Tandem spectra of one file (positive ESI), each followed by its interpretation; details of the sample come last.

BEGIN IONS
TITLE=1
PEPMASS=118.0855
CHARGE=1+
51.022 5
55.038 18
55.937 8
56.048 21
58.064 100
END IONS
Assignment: Composition C5H12NO2+; not identified further. Estimated probability 1.00. Observed at 4 s.
Peak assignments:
51.022 = C4H3+ (CH9NO2 lost)
56.048 = C3H6N+ (C2H6O2 lost)
58.064 = C3H8N+ (C2H4O2 lost)

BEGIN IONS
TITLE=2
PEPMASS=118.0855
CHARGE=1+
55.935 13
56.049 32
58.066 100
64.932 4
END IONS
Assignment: Composition C5H12NO2+; not identified further. Estimated probability 0.92. Observed at 6 s.
Peak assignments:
56.049 = C3H6N+ (C2H6O2 lost)
58.066 = C3H8N+ (C2H4O2 lost)

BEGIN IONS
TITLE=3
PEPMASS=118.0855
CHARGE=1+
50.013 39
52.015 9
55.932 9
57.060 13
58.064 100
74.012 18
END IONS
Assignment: Composition C5H12NO2+; not identified further. Estimated probability 0.97. Observed at 6 s.
Peak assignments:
58.064 = C3H8N+ (C2H4O2 lost)

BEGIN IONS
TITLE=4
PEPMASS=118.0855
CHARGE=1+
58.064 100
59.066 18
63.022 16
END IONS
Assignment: Composition C5H12NO2+; not identified further. Estimated probability 0.99. Observed at 9 s.
Peak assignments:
58.064 = C3H8N+ (C2H4O2 lost)

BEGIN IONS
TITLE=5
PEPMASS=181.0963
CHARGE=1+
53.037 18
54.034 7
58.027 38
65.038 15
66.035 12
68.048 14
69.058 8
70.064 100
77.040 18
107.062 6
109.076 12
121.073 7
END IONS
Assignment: Composition C9H13N2O2+; not identified further. Estimated probability 0.90. Observed at 36 s.
Peak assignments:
53.037 = C4H5+
54.034 = C3H4N+
65.038 = C5H5+
66.035 = C4H4N+
68.048 = C4H6N+
70.064 = C4H8N+
109.076 = C6H9N2+ (C3H4O2 lost)

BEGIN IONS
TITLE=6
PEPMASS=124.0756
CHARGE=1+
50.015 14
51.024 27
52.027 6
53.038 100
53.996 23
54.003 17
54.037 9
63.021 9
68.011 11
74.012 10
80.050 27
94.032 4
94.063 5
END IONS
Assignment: Likely formula C7H9NO ([M+H]+, ion C7H10NO+). Estimated probability 0.93. Observed at 36 s.
Peak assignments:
51.024 = C4H3+ (C3H7NO lost)
53.038 = C4H5+ (C3H5NO lost)
53.996 = C2NO+ (C5H10 lost)
63.021 = C5H3+ (C2H7NO lost)
80.050 = C5H6N+ (C2H4O lost)

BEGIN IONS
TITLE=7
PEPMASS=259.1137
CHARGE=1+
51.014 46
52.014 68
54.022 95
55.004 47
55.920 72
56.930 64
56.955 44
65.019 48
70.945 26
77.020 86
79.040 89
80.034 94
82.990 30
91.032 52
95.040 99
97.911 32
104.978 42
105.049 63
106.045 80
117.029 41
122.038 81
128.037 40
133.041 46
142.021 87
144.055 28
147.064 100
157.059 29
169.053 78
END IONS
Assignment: No annotation. Observed at 47 s.

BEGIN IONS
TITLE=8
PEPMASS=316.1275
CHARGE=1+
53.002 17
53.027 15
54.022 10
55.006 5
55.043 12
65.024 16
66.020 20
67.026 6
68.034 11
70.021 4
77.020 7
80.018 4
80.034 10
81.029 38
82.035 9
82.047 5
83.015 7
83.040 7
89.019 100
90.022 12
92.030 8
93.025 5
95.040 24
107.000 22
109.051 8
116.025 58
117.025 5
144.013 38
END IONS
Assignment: No confident match or formula. Observed at 56 s.

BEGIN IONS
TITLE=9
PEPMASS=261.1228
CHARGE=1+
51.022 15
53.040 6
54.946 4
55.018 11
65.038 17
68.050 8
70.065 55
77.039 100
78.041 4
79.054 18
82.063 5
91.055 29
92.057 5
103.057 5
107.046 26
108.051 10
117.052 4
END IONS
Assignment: cyclo(tyrosyl-prolyl), O=C1NC(Cc2ccc(O)cc2)C(=O)N2CCCC12 or a close isomer (C14H16N2O3, [M+H]+). Likely class: Carboxylic acids and derivatives. Estimated probability 0.91. Observed at 57 s.
Peak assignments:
51.022 = C4H3+
55.018 = C3H3O+
65.038 = C5H5+
68.050 = C4H6N+
70.065 = C4H8N+
77.039 = C6H5+
79.054 = C6H7+
82.063 = C5H8N+
91.055 = C7H7+
107.046 = C2H7N2O3+
Chance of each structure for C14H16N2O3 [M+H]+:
cyclo(tyrosyl-prolyl), O=C1NC(Cc2ccc(O)cc2)C(=O)N2CCCC12: 91%
other: 9%

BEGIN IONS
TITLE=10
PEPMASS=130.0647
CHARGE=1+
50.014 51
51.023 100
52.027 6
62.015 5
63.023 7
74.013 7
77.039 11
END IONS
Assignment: Quinoline, C9H7N, [M+H]+, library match (level 2). SMILES c1ccc2ncccc2c1. Class: Quinolines and derivatives. Observed at 58 s.
Peak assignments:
51.023 = C4H3+ (C5H5N lost)
63.023 = C5H3+ (C4H5N lost)
77.039 = C6H5+ phenyl

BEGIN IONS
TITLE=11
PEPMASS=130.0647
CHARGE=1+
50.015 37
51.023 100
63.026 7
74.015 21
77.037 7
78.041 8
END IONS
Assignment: C9H7N, seen as [M+H]+. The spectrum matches Quinoline, c1ccc2ncccc2c1 (MSI level 2). Belongs to Organoheterocyclic compounds / Quinolines and derivatives. Observed at 59 s.
Peak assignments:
51.023 = C4H3+ (C5H5N lost)

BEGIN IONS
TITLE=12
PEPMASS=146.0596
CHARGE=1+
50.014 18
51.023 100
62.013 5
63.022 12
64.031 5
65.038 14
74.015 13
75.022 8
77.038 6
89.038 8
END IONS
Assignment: Composition C9H8NO+; not identified further. Estimated probability 1.00. Observed at 63 s.
Peak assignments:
51.023 = C4H3+ (C5H5NO lost)
63.022 = C5H3+ (C4H5NO lost)
65.038 = C5H5+ (C4H3NO lost)
77.038 = C6H5+ (C3H3NO lost)
89.038 = C7H5+ (C2H3NO lost)

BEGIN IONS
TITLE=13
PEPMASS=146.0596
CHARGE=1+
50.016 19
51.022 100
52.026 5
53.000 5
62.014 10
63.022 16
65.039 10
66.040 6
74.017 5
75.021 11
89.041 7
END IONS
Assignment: Composition C9H8NO+; not identified further. Estimated probability 1.00. Observed at 63 s.
Peak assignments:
51.022 = C4H3+ (C5H5NO lost)
63.022 = C5H3+ (C4H5NO lost)
65.039 = C5H5+ (C4H3NO lost)

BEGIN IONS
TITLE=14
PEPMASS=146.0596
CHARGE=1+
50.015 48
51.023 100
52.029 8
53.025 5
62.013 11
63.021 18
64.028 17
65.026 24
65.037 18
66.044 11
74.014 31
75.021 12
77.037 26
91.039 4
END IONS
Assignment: Composition C9H8NO+; not identified further. Estimated probability 1.00. Observed at 64 s.
Peak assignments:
51.023 = C4H3+ (C5H5NO lost)
63.021 = C5H3+ (C4H5NO lost)
65.037 = C5H5+ (C4H3NO lost)
77.037 = C6H5+ (C3H3NO lost)

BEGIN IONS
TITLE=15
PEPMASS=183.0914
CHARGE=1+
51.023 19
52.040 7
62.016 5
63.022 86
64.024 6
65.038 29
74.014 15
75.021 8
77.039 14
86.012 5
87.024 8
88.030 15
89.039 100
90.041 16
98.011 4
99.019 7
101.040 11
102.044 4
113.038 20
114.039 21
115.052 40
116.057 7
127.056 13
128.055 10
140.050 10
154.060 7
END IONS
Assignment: Composition C12H11N2+; not identified further. Estimated probability 1.00. Observed at 66 s.
Peak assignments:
51.023 = C4H3+
63.022 = C5H3+
65.038 = C5H5+
77.039 = C6H5+
89.039 = C7H5+ (C5H6N2 lost)
113.038 = C9H5+ (C3H6N2 lost)
115.052 = C9H7+ (C3H4N2 lost)
140.050 = C10H6N+ (C2H5N lost)

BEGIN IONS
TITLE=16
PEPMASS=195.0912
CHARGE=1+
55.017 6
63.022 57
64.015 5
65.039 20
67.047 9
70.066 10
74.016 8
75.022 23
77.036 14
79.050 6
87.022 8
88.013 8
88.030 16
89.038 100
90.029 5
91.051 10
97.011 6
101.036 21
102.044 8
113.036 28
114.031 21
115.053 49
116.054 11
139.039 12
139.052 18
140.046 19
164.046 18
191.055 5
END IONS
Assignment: Composition C13H11N2+; not identified further. Estimated probability 1.00. Observed at 66 s.
Peak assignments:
63.022 = C5H3+
65.039 = C5H5+
89.038 = C7H5+
115.053 = C9H7+ (C4H4N2 lost)
139.052 = C11H7+ (C2H4N2 lost)

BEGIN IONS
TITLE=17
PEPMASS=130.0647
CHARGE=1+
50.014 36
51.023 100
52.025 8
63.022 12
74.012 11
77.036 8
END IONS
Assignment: C9H7N, seen as [M+H]+. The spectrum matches Quinoline, c1ccc2ncccc2c1 (MSI level 2). Class: Organoheterocyclic compounds / Quinolines and derivatives. Observed at 74 s.
Peak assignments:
51.023 = C4H3+ (C5H5N lost)
63.022 = C5H3+ (C4H5N lost)

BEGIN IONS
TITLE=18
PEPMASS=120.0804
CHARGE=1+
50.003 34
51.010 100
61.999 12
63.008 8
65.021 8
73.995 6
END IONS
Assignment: Composition C8H10N+; not identified further. Estimated probability 0.99. Observed at 75 s.
Peak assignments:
50.003 = C3N+ (C5H10 lost)

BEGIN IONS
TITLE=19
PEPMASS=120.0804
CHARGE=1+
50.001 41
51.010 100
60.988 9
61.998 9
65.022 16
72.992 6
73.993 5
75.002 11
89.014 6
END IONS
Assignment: Composition C8H10N+; not identified further. Estimated probability 0.99. Observed at 75 s.
Peak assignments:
50.001 = C3N+ (C5H10 lost)

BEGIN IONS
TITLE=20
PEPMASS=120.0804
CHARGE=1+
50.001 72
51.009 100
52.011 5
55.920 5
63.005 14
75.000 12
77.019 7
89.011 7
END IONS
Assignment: Composition C8H10N+; not identified further. Estimated probability 0.99. Observed at 76 s.
Peak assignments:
50.001 = C3N+ (C5H10 lost)

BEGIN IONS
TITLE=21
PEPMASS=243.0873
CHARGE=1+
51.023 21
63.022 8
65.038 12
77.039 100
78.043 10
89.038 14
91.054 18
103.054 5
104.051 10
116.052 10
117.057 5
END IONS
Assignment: C12H10N4O2, seen as [M+H]+. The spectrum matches lumichrome, Cc1cc2nc3nc(O)nc(O)c3nc2cc1C (MSI level 2). Compound class: Organoheterocyclic compounds / Pteridines and derivatives. Observed at 78 s.
Peak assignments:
51.023 = C4H3+
63.022 = C5H3+
65.038 = C5H5+
77.039 = C6H5+ phenyl
89.038 = C7H5+
91.054 = C7H7+
103.054 = C8H7+

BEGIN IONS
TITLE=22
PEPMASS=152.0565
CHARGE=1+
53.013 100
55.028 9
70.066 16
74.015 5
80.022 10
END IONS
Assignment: Composition C5H6N5O+; not identified further. Estimated probability 1.00. Observed at 78 s.
Peak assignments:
53.013 = C2HN2+ (C3H5N3O lost)
55.028 = C2H3N2+ (C3H3N3O lost)

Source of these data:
Species: Antarctic bacteria
MS platform: Agilent QTOF
Study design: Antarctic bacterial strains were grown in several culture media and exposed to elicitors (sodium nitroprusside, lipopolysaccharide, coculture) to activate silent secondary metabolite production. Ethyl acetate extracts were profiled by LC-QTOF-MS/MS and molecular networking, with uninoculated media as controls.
This injection: medium: YES; treatment: lipopolysaccharide (LPS)
Study: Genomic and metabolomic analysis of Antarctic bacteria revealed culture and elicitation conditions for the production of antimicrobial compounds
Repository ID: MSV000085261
